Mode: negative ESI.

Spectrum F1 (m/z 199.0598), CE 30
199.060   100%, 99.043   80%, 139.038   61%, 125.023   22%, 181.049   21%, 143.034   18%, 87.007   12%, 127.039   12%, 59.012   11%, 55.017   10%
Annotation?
The ion is best explained as C9H11O5-. It comes off at 5.0 min.
Annotated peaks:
199.060: C9H11O5- precursor
181.049: C9H9O4- (H2O lost)
143.034: C6H7O4- (C3H4O lost)
139.038: C7H7O3- (C2H4O2 lost)
127.039: C6H7O3- (C3H4O2 lost)
125.023: C6H5O3- (C3H6O2 lost)
99.043: C5H7O2-
87.007: C3H3O3-
59.012: C2H3O2-
55.017: C3H3O-

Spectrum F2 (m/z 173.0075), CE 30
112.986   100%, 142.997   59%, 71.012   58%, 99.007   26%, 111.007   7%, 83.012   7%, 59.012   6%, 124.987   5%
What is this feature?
Putatively Dehydroascorbic acid (C6H6O6, [M-H]-): C(O)(CO)C1OC(=O)C(=O)C1=O. It comes off at 4.9 min.
Annotated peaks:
142.997: C5H3O5- (CH2O lost)
112.986: C4HO4- (*C1OC(=O)C(=O)C1=O)
111.007: C5H3O3- (CH2O3 lost)
99.007: C4H3O3- (C2H2O3 lost)
83.012: C4H3O2- (C2H2O4 lost)
71.012: C3H3O2-
59.012: C2H3O2- acetate or sugar cross-ring ion

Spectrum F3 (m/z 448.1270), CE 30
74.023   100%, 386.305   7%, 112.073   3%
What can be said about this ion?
Not annotated. It comes off at 4.8 min.

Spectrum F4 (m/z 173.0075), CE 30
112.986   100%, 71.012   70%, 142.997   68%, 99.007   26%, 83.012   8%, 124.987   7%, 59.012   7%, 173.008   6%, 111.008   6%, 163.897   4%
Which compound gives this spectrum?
Putatively Dehydroascorbic acid (C6H6O6, [M-H]-): O=C1OC(C(O)CO)C(=O)C1=O. It comes off at 4.8 min.
Annotated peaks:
173.008: C6H5O6- precursor
142.997: C5H3O5- (CH2O lost)
112.986: C4HO4- (*C1OC(=O)C(=O)C1=O)
111.008: C5H3O3- (CH2O3 lost)
99.007: C4H3O3- (C2H2O3 lost)
83.012: C4H3O2- (C2H2O4 lost)
71.012: C3H3O2-
59.012: C2H3O2- acetate or sugar cross-ring ion

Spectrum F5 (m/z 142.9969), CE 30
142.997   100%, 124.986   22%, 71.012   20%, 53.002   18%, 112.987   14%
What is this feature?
Ion formula C5H3O5-; adduct and structure open. It comes off at 4.8 min.
Annotated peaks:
142.997: C5H3O5- precursor
112.987: C4HO4- (CH2O lost)
71.012: C3H3O2- (C2O3 lost)
53.002: C3HO- (C2H2O4 lost)

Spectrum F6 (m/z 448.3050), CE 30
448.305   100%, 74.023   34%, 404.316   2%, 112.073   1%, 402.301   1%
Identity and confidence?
Ion formula C26H42NO5-; adduct and structure open. It comes off at 5.0 min.
Annotated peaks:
448.305: C26H42NO5- precursor
404.316: C25H42NO3- (CO2 lost)
74.023: C2H4NO2-

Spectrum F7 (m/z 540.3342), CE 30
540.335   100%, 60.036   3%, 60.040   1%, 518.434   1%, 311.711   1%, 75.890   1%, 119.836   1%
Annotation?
Unassigned. It comes off at 4.9 min.

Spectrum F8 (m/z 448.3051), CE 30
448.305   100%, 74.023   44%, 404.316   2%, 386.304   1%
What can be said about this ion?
Ion formula C26H42NO5-; adduct and structure open. Class: Steroids and steroid derivatives. May be an in-source fragment. It comes off at 5.0 min.
Annotated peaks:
448.305: C26H42NO5- precursor
404.316: C25H42NO3- (CO2 lost)
74.023: C2H4NO2-

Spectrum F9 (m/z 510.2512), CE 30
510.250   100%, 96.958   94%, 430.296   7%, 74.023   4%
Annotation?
C26H40NO7S-; most likely C26H41NO7S as [M-H]-. No structure assigned. It comes off at 5.1 min.
Annotated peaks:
510.250: C26H40NO7S- precursor
430.296: C26H40NO4- (SO3 lost)
96.958: HO4S-
Chance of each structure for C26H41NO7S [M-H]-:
CC(CCC(=O)NCC(=O)O)C1CCC2C3CC=C4CC(OS(=O)(=O)O)CCC4(C)C3CCC12C: 0.49
something else: 0.51

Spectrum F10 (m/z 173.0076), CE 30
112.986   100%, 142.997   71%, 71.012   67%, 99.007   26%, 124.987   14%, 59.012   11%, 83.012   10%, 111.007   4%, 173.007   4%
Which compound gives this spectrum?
Level 2: Dehydroascorbic acid | C6H6O6 | [M-H]- | O=C1OC(C(O)CO)C(=O)C1=O. It comes off at 5.0 min.
Annotated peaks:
173.007: C6H5O6- precursor
142.997: C5H3O5- (CH2O lost)
112.986: C4HO4- (*C1OC(=O)C(=O)C1=O)
111.007: C5H3O3- (CH2O3 lost)
99.007: C4H3O3- (C2H2O3 lost)
83.012: C4H3O2- (C2H2O4 lost)
71.012: C3H3O2-
59.012: C2H3O2- acetate or sugar cross-ring ion

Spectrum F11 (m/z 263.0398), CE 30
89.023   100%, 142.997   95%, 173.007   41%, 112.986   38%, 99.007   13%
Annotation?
Ion formula C9H11O9-; adduct and structure open. It comes off at 5.1 min.
Annotated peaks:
173.007: C6H5O6- (C3H6O3 lost)
142.997: C5H3O5-
112.986: C4HO4-
99.007: C4H3O3-
89.023: C3H5O3-

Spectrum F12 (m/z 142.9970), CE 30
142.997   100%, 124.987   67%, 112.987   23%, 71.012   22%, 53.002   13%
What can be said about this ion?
Ion formula C5H3O5-; adduct and structure open. It comes off at 5.1 min.
Annotated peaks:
142.997: C5H3O5- precursor
112.987: C4HO4- (CH2O lost)
71.012: C3H3O2- (C2O3 lost)
53.002: C3HO- (C2H2O4 lost)

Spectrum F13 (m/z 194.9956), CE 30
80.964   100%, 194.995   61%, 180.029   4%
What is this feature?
Tentative composition C5H7O6S-. It comes off at 5.1 min.
Annotated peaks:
194.995: C5H7O6S- precursor
80.964: HO3S-

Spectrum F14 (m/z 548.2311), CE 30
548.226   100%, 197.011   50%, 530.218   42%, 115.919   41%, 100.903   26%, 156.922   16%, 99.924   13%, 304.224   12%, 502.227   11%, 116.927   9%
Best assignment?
No annotation. It comes off at 5.0 min.

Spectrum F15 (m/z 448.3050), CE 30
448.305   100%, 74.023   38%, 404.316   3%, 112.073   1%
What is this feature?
Glycoursodeoxycholic acid, CC(CCC(=O)NCC(=O)O)C1CCC2C3C(O)CC4CC(O)CCC4(C)C3CCC12C or a close isomer (C26H43NO5, [M-H]-). It comes off at 4.9 min.
Annotated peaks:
448.305: C26H42NO5- precursor
404.316: C25H42NO3- (CO2 lost)
74.023: C2H4NO2-
Chance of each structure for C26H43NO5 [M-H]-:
glycodeoxycholic acid, CC(CCC(=O)NCC(=O)O)C1CCC2C3CCC4CC(O)CCC4(C)C3CC(O)C12C: 0.30
Glycoursodeoxycholic acid, CC(CCC(=O)NCC(=O)O)C1CCC2C3C(O)CC4CC(O)CCC4(C)C3CCC12C: 0.14
Glycohyodeoxycholic acid, CC(CCC(=O)NCC(=O)O)C1CCC2C3CC(O)C4CC(O)CCC4(C)C3CCC12C: 0.07
something else: 0.49

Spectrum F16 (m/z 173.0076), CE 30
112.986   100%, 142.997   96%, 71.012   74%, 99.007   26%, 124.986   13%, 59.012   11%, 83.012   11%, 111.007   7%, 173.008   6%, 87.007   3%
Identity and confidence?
[M-H]- of Dehydroascorbic acid (C6H6O6); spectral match. O=C1OC(C(O)CO)C(=O)C1=O Possibly an in-source product of F11. It comes off at 5.1 min.
Annotated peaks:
173.008: C6H5O6- precursor
142.997: C5H3O5- (CH2O lost)
112.986: C4HO4- (*C1OC(=O)C(=O)C1=O)
111.007: C5H3O3- (CH2O3 lost)
99.007: C4H3O3- (C2H2O3 lost)
87.007: C3H3O3- (C3H2O3 lost)
83.012: C4H3O2- (C2H2O4 lost)
71.012: C3H3O2-
59.012: C2H3O2- acetate or sugar cross-ring ion

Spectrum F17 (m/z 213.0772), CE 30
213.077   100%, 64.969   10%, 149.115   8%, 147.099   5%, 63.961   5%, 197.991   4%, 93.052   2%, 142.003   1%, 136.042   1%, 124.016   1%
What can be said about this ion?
Unknown. It comes off at 5.0 min.

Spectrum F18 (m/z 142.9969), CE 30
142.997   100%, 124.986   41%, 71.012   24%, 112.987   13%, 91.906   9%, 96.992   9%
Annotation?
Ion formula C5H3O5-; adduct and structure open. It comes off at 5.0 min.
Annotated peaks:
142.997: C5H3O5- precursor
112.987: C4HO4- (CH2O lost)
96.992: C4HO3- (CH2O2 lost)
71.012: C3H3O2- (C2O3 lost)

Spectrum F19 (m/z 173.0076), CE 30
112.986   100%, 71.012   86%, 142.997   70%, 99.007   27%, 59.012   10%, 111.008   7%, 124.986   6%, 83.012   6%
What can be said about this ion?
Neutral formula C6H6O6 ([M-H]-); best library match Dehydroascorbic acid, SMILES O=C1C(=O)OC(C(O)CO)C1=O. It comes off at 4.9 min.
Annotated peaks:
142.997: C5H3O5- (CH2O lost)
112.986: C4HO4- (*C1OC(=O)C(=O)C1=O)
111.008: C5H3O3- (CH2O3 lost)
99.007: C4H3O3- (C2H2O3 lost)
83.012: C4H3O2- (C2H2O4 lost)
71.012: C3H3O2-
59.012: C2H3O2- acetate or sugar cross-ring ion

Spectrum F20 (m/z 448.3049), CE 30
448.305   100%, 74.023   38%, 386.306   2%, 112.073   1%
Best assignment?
Glycoursodeoxycholic acid, CC(CCC(=O)NCC(=O)O)C1CCC2C3C(O)CC4CC(O)CCC4(C)C3CCC12C or a close isomer (C26H43NO5, [M-H]-). It comes off at 4.9 min.
Annotated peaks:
448.305: C26H42NO5- precursor
386.306: C25H40NO2- (CH2O3 lost)
74.023: C2H4NO2-
Chance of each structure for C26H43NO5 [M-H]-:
glycodeoxycholic acid, CC(CCC(=O)NCC(=O)O)C1CCC2C3CCC4CC(O)CCC4(C)C3CC(O)C12C: 0.30
Glycoursodeoxycholic acid, CC(CCC(=O)NCC(=O)O)C1CCC2C3C(O)CC4CC(O)CCC4(C)C3CCC12C: 0.14
Glycohyodeoxycholic acid, CC(CCC(=O)NCC(=O)O)C1CCC2C3CC(O)C4CC(O)CCC4(C)C3CCC12C: 0.07
something else: 0.49

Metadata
Acquired on: Thermo Q Exactive Plus Orbitrap
This injection: method: HILIC, negative mode; run type: pooled QC; material: Jejunum
Dataset: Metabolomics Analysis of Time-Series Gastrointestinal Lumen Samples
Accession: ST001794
